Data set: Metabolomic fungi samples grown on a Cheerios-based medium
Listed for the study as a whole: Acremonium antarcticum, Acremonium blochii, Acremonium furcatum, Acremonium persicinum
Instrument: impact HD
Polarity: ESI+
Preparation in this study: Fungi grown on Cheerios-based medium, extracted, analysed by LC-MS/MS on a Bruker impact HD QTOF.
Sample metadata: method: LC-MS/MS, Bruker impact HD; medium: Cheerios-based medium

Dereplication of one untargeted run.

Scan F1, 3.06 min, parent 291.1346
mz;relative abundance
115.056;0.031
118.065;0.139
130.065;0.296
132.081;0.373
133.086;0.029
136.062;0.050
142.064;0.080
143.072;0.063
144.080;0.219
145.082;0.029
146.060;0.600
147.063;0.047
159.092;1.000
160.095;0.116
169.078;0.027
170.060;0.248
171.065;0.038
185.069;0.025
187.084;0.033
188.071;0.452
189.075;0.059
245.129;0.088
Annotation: Likely formula C15H18N2O4 ([M+H]+, ion C15H19N2O4+). Class: Carboxylic acids and derivatives.
Ranked candidates for C15H18N2O4 [M+H]+: 0.17 3-hydroxybutyroyl tryptophan, CC(O)CC(=O)NC(Cc1c[nH]c2ccccc12)C(=O)O (in silico); 0.83 other
Peak assignments: 118.065 = C8H8N+; 130.065 = C9H8N+; 132.081 = C9H10N+; 142.064 = C10H8N+; 144.080 = C10H10N+; 146.060 = C9H8NO+; 159.092 = C10H11N2+; 170.060 = C11H8NO+; 188.071 = C11H10NO2+; 245.129 = C14H17N2O2+

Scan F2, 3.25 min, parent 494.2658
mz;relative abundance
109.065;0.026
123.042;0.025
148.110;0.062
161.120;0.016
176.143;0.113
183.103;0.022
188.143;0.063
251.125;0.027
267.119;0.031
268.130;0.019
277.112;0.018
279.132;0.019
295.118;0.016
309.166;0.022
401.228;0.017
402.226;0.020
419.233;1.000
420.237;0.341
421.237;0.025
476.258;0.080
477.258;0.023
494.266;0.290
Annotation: Formula C28H35N3O5, ion [M+H]+. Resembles Paraherquamide (CN1C(=O)C23CC4C1(CN2CCC3(C)O)CC1(C(=O)Nc2c1ccc1c2OC=CC(C)(C)O1)C4(C)C) but not peak for peak; possibly an isomer. Belongs to Azaspirodecane derivatives.
Peak assignments: 176.143 = C12H18N+; 188.143 = C13H18N+; 268.130 = C12H18N3O4+; 401.228 = C24H33O5+; 419.233 = C26H31N2O3+; 494.266 = precursor

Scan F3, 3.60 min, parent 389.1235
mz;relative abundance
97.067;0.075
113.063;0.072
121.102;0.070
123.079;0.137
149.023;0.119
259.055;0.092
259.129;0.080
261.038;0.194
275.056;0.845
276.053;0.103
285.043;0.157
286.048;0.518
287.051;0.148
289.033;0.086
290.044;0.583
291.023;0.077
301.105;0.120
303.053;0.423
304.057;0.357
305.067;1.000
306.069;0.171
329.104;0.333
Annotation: Likely formula C20H20O8 ([M+H]+, ion C20H21O8+).
Ranked candidates for C20H20O8 [M+H]+: 0.14 COc1c(O)c2c3c(c(O)cc(C)c3c1O)C(=O)C(O)(C(C)(C)C(C)=O)C2=O; 0.14 Isomer of aurantionone, COc1c(O)c2c3c(c(C)cc(O)c3c1O)C(=O)C(O)(C(C)(C)C(C)=O)C2=O; 0.04 peniciherqueinone, COc1c(O)c2c3c(c1O)C(=O)C1(O)C(=C3C(C)=C(O)C2=O)OC(C)C1(C)C; 0.68 other
Peak assignments: 121.102 = C9H13+; 123.079 = C8H11O+; 149.023 = C8H5O3+; 261.038 = C13H9O6+; 275.056 = C14H11O6+; 289.033 = C14H9O7+; 301.105 = C17H17O5+; 305.067 = C15H13O7+; 329.104 = C18H17O6+

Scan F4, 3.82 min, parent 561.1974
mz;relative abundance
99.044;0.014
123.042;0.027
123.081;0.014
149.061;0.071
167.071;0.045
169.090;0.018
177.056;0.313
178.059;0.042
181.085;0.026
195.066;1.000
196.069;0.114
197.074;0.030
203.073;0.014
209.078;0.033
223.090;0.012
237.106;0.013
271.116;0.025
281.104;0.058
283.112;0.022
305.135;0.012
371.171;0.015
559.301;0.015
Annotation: Ion formula C28H33O12+; adduct and structure open.
Peak assignments: 167.071 = C9H11O3+; 195.066 = C10H11O4+

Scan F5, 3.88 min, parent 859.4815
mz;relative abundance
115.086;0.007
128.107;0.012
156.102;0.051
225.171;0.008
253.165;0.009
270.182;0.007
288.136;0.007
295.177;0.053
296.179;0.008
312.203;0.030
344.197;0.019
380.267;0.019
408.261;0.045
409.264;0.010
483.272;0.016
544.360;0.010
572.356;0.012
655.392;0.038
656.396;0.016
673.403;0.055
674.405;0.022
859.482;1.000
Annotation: Likely formula C44H62N10O8 ([M+H]+, ion C44H63N10O8+). Class: Carboxylic acids and derivatives.
Ranked candidates for C44H62N10O8 [M+H]+: 0.43 Malpinin A, CC=C(NC(=O)C(Cc1ccccc1)NC(=O)C(CC(C)C)NC(=O)C(CCCNC(=N)N)NC(=O)C(CC(C)C)NC(C)=O)C(=O)NC(Cc1c[nH]c2ccccc12)C(=O)O; 0.57 other
Peak assignments: 115.086 = C5H11N2O+; 128.107 = C7H14NO+; 156.102 = C8H14NO2+; 225.171 = C11H21N4O+; 859.482 = precursor

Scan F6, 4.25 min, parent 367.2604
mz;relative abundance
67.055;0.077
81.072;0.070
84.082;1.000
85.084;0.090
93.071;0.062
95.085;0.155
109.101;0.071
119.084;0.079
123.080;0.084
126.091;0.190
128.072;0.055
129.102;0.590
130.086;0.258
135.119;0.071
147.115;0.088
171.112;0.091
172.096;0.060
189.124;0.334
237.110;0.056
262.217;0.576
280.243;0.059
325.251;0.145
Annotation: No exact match. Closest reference: FA 12:2 amide of lysine ([M+H]+ 325.2486), shifted by +42.0106 (+C2H2O). So [M+H]+ of C20H34N2O4. The scaffold is a hypothesis.
Peak assignments: 67.055 = C5H7+; 84.082 = C5H10N+; 93.071 = C7H9+; 95.085 = C7H11+; 109.101 = C8H13+; 123.080 = C8H11O+; 126.091 = C7H12NO+; 129.102 = C6H13N2O+; 130.086 = C6H12NO2+; 171.112 = C8H15N2O2+; 172.096 = C8H14NO3+; 189.124 = C8H17N2O3+; 262.217 = C17H28NO+

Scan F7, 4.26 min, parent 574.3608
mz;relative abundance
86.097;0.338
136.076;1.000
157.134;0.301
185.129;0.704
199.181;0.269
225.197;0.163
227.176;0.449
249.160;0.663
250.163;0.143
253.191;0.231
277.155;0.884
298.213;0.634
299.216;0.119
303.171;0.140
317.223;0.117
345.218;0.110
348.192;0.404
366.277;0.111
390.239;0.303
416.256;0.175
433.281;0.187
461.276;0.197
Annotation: Likely formula C30H47N5O6 ([M+H]+, ion C30H48N5O6+). Class: Carboxylic acids and derivatives.
Peak assignments: 86.097 = C5H12N+; 136.076 = C8H10NO+; 157.134 = C8H17N2O+; 185.129 = C9H17N2O2+; 199.181 = C11H23N2O+; 225.197 = C13H25N2O+; 227.176 = C12H23N2O2+; 249.160 = C14H21N2O2+; 253.191 = C14H25N2O2+; 277.155 = C15H21N2O3+; 298.213 = C15H28N3O3+; 303.171 = C17H23N2O3+; 317.223 = C19H29N2O2+; 345.218 = C20H29N2O3+; 348.192 = C18H26N3O4+; 390.239 = C21H32N3O4+

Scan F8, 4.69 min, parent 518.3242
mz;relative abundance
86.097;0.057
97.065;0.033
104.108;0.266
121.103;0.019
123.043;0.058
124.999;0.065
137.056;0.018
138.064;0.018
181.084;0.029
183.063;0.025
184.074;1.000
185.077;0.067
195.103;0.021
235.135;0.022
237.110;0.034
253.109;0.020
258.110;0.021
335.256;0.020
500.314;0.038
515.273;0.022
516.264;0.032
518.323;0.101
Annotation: Fragments are those of a lysophosphatidylcholine. Mass fits LPC 18:3, C26H48NO7P, as [M+H]+. Double-bond position and branching are not determined.
Peak assignments: 86.097 = C5H12N+; 104.108 = C5H14NO+; 124.999 = C2H6O4P+; 518.323 = precursor

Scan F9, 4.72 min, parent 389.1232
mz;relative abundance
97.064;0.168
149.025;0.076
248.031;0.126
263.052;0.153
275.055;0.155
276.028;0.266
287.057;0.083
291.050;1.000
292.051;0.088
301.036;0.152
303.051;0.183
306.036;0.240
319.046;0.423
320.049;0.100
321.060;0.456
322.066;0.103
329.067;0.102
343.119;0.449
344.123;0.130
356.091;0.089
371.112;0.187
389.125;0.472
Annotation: Ion formula C20H21O8+; adduct and structure open.
Peak assignments: 97.064 = C6H9O+; 275.055 = C14H11O6+; 291.050 = C14H11O7+; 301.036 = C15H9O7+; 303.051 = C15H11O7+; 319.046 = C15H11O8+; 321.060 = C15H13O8+; 329.067 = C17H13O7+; 343.119 = C19H19O6+; 371.112 = C20H19O7+; 389.125 = precursor

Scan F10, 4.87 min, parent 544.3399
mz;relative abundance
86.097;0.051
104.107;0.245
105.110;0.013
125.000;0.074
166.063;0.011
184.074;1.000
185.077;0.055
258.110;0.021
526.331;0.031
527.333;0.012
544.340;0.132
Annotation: [M+H]+ of LPC 20:4, C28H50NO7P (rule-based lipid annotation).
Peak assignments: 86.097 = C5H12N+; 104.107 = C5H14NO+; 125.000 = C2H6O4P+; 544.340 = precursor

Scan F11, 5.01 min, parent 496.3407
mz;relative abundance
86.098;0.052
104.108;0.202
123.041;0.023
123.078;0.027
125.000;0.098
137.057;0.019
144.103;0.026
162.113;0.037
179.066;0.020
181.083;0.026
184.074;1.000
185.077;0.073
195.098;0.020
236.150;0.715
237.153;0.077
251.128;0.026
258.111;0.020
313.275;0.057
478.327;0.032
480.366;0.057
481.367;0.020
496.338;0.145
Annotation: Ion formula C24H51NO7P+; adduct and structure open. Class: Glycerophospholipids.
Peak assignments: 125.000 = C2H6O4P+; 313.275 = C19H37O3+; 496.338 = precursor

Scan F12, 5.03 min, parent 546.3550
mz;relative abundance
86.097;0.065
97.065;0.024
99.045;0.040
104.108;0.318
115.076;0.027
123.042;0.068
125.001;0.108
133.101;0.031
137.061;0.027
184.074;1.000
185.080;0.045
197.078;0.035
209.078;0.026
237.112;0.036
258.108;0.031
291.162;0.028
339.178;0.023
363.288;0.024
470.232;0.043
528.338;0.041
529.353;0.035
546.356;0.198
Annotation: Fragments are those of a lysophosphatidylcholine. Mass fits LPC 20:3, C28H52NO7P, as [M+H]+.
Peak assignments: 86.097 = C5H12N+; 99.045 = C5H7O2+; 104.108 = C5H14NO+; 546.356 = precursor

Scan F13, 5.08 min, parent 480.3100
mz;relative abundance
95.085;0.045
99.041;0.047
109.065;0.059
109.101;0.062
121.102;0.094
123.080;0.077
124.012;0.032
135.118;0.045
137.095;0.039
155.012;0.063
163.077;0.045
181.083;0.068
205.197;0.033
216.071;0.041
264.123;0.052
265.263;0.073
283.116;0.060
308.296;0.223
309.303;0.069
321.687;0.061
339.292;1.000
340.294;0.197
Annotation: [M+H]+ of LPE 18:1, C23H46NO7P (rule-based lipid annotation). The chain is known only by its carbons and double bonds.
Peak assignments: 95.085 = C7H11+; 109.065 = C7H9O+; 109.101 = C8H13+; 121.102 = C9H13+; 123.080 = C8H11O+; 264.123 = C14H18NO4+; 308.296 = C20H38NO+

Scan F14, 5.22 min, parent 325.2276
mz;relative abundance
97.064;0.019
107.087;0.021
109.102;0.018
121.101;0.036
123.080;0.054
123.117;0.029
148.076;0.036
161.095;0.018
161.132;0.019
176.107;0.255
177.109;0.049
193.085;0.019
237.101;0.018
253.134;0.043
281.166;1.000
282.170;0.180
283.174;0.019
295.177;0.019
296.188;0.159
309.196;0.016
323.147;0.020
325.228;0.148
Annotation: Ion formula C21H29N2O+; adduct and structure open. Class: Benzene and substituted derivatives.
Peak assignments: 123.080 = C8H11O+; 176.107 = C11H14NO+; 253.134 = C16H17N2O+; 281.166 = C18H21N2O+; 325.228 = precursor

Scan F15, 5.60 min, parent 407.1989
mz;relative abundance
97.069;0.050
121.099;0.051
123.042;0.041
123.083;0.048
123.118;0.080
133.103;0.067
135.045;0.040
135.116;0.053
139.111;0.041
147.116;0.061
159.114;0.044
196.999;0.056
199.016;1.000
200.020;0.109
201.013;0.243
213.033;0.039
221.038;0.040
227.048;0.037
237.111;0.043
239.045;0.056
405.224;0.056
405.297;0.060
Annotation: Likely formula C23H31ClO4 ([M+H]+, ion C23H32ClO4+). Class: Prenol lipids.
Ranked candidates for C23H31ClO4 [M+H]+: 0.22 Ilicicolin C, CC(=CCc1c(O)c(Cl)c(C)c(C=O)c1O)CCC1(C)C(C)CCC(=O)C1C; 0.09 C=C1CCC(O)C(C)(C)C1CCC(C)=CCc1c(O)c(Cl)c(C)c(C=O)c1O; 0.04 LL-Z1272alpha epoxide, CC(=CCc1c(O)c(Cl)c(C)c(C=O)c1O)CCC=C(C)CCC1OC1(C)C; 0.03 C=C(C)C(O)CCC(C)=CCCC(C)=CCc1c(O)c(Cl)c(C)c(C=O)c1O; 0.62 other
Peak assignments: 123.118 = C9H15+; 135.116 = C10H15+; 139.111 = C9H15O+; 147.116 = C11H15+; 196.999 = C9H6ClO3+; 199.016 = C9H8ClO3+; 237.111 = C13H17O4+; 239.045 = C12H12ClO3+

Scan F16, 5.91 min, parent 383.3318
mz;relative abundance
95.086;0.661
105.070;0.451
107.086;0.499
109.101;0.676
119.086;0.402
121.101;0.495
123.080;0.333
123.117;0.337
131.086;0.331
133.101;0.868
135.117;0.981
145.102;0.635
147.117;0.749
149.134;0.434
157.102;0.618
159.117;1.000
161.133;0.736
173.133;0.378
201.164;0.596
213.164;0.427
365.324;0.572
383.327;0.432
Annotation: Ion formula C27H43O+; adduct and structure open. Class: Steroids and steroid derivatives.
Peak assignments: 95.086 = C7H11+; 105.070 = C8H9+; 107.086 = C8H11+; 109.101 = C8H13+; 119.086 = C9H11+; 121.101 = C9H13+; 123.080 = C8H11O+; 123.117 = C9H15+; 131.086 = C10H11+; 133.101 = C10H13+; 135.117 = C10H15+; 145.102 = C11H13+; 147.117 = C11H15+; 157.102 = C12H13+; 159.117 = C12H15+; 161.133 = C12H17+; 173.133 = C13H17+; 201.164 = C15H21+; 213.164 = C16H21+; 383.327 = precursor

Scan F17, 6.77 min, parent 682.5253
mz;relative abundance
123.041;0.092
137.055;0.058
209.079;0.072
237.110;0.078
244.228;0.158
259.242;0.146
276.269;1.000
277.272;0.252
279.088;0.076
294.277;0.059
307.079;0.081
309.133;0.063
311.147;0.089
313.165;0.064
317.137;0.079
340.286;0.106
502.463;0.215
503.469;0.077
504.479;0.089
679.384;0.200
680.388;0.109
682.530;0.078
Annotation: Ion formula C39H72NO8+; adduct and structure open. Class: Sphingolipids.
Peak assignments: 237.110 = C13H17O4+; 244.228 = C14H30NO2+; 259.242 = C19H31+; 276.269 = C19H34N+; 294.277 = C19H36NO+; 309.133 = C16H21O6+; 311.147 = C16H23O6+; 313.165 = C16H25O6+; 317.137 = C18H21O5+; 340.286 = C20H38NO3+; 502.463 = C33H60NO2+; 504.479 = C33H62NO2+; 682.530 = precursor

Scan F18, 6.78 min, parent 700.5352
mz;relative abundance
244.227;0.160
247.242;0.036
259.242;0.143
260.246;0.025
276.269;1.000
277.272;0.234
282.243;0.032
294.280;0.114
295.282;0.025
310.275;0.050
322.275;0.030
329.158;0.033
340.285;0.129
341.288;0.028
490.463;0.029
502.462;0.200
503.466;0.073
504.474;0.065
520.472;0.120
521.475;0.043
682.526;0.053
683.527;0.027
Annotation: [M+H]+ of HexCer 33:2;O3, C39H73NO9.
Peak assignments: 244.227 = C14H30NO2+; 259.242 = C19H31+; 276.269 = C19H34N+; 294.280 = C19H36NO+; 310.275 = C19H36NO2+; 340.285 = C20H38NO3+; 502.462 = C33H60NO2+; 504.474 = C33H62NO2+; 520.472 = C33H62NO3+; 682.526 = C39H72NO8+

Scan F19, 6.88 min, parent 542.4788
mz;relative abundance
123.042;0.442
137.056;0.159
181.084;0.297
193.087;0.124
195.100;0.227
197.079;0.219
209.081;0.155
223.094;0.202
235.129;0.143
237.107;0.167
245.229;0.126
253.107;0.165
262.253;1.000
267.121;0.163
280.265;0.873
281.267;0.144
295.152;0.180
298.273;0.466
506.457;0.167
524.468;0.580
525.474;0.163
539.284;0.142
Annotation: Best ion formula, uncertain: C32H64NO5+.
Peak assignments: 193.087 = C11H13O3+; 195.100 = C11H15O3+; 197.079 = C10H13O4+; 262.253 = C18H32N+; 280.265 = C18H34NO+; 298.273 = C18H36NO2+; 506.457 = C32H60NO3+; 524.468 = C32H62NO4+

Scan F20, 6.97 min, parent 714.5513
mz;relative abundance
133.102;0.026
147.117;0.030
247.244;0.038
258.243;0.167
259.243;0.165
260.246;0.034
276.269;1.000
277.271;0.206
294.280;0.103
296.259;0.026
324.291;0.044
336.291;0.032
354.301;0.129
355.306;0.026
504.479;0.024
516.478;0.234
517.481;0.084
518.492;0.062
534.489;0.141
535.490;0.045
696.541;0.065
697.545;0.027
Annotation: Likely formula C40H75NO9 ([M+H]+, ion C40H76NO9+). Class: Sphingolipids.
Peak assignments: 258.243 = C15H32NO2+; 259.243 = C19H31+; 276.269 = C19H34N+; 294.280 = C19H36NO+; 324.291 = C20H38NO2+; 354.301 = C21H40NO3+; 516.478 = C34H62NO2+; 518.492 = C34H64NO2+; 534.489 = C34H64NO3+; 696.541 = C40H74NO8+
